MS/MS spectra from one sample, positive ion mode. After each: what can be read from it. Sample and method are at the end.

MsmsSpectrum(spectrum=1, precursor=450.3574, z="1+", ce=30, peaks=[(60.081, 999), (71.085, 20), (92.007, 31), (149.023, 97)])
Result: The ion is C27H48NO4+. tR 28.7 min.
Fragment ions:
  60.081 = C3H10N+
  149.023 = C8H5O3+

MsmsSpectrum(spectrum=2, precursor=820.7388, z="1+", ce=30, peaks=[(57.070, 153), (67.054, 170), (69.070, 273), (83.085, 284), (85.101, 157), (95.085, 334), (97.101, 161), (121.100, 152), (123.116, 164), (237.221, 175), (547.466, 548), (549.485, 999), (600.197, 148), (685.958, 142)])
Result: Likely formula C51H94O6 ([M+NH4]+, ion C51H98NO6+). Class: Glycerolipids. tR 28.7 min.
Fragment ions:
  57.070 = C4H9+
  67.054 = C5H7+
  69.070 = C5H9+
  83.085 = C6H11+
  85.101 = C6H13+
  95.085 = C7H11+
  97.101 = C7H13+
  121.100 = C9H13+
  123.116 = C9H15+
  237.221 = C16H29O+
  549.485 = C35H65O4+

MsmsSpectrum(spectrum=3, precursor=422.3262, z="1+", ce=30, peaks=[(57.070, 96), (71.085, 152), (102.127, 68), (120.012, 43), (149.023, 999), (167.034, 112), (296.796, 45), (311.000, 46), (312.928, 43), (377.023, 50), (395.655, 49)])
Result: Likely formula C25H40O4 ([M+NH4]+, ion C25H44NO4+). Class: Benzene and substituted derivatives. tR 28.7 min.
Fragment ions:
  57.070 = C4H9+
  71.085 = C5H11+
  149.023 = C8H5O3+
  167.034 = C8H7O4+

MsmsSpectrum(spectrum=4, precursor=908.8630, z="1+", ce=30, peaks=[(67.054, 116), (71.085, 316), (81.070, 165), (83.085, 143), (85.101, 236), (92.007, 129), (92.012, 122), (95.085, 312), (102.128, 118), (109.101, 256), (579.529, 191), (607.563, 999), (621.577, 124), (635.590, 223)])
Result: The ion is C57H114NO6+. Class: Glycerolipids. tR 28.8 min.
Fragment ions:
  67.054 = C5H7+
  71.085 = C5H11+
  81.070 = C6H9+
  83.085 = C6H11+
  85.101 = C6H13+
  95.085 = C7H11+
  109.101 = C8H13+
  607.563 = C39H75O4+

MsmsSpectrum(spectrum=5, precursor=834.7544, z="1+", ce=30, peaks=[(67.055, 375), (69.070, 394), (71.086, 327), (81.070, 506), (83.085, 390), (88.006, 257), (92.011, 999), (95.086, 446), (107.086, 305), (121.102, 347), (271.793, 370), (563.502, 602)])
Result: Likely formula C52H96O6 ([M+NH4]+, ion C52H100NO6+). Class: Glycerolipids. tR 28.8 min.
Fragment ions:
  67.055 = C5H7+
  69.070 = C5H9+
  71.086 = C5H11+
  81.070 = C6H9+
  83.085 = C6H11+
  95.086 = C7H11+
  107.086 = C8H11+
  121.102 = C9H13+
  563.502 = C36H67O4+

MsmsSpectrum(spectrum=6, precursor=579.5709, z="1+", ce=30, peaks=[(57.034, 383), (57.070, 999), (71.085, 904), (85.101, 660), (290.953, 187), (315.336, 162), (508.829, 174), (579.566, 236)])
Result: Level 4: C38H74O3 | [M+H]+. tR 28.8 min.
Fragment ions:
  57.034 = C3H5O+
  57.070 = C4H9+
  71.085 = C5H11+
  85.101 = C6H13+
  579.566 = precursor

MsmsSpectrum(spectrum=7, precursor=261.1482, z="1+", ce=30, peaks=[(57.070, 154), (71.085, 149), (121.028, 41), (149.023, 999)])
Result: The ion is C16H21O3+. Class: Benzene and substituted derivatives. tR 28.8 min.
Fragment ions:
  57.070 = C4H9+
  71.085 = C5H11+
  121.028 = C7H5O2+
  149.023 = C8H5O3+

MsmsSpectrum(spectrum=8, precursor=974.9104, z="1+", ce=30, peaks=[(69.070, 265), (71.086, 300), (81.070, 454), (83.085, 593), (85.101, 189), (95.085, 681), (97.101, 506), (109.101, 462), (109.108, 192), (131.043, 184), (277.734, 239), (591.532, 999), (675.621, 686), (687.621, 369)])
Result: Tentative composition C62H120NO6+. tR 28.8 min.
Fragment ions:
  69.070 = C5H9+
  71.086 = C5H11+
  81.070 = C6H9+
  83.085 = C6H11+
  85.101 = C6H13+
  95.085 = C7H11+
  97.101 = C7H13+
  109.101 = C8H13+
  591.532 = C38H71O4+

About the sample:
Organism or sample type: Mus musculus
Acquired on: Thermo Q Exactive Orbitrap
Time: 96 h
Strain: 3T3-L1
Material: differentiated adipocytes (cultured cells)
Dose: 100 uM
Genotype: wild type
Treatment: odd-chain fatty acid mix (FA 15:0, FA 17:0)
Study: Quantifying acyl-chain diversity in isobaric compound lipids containing monomethyl branched-chain fatty acids
Accession: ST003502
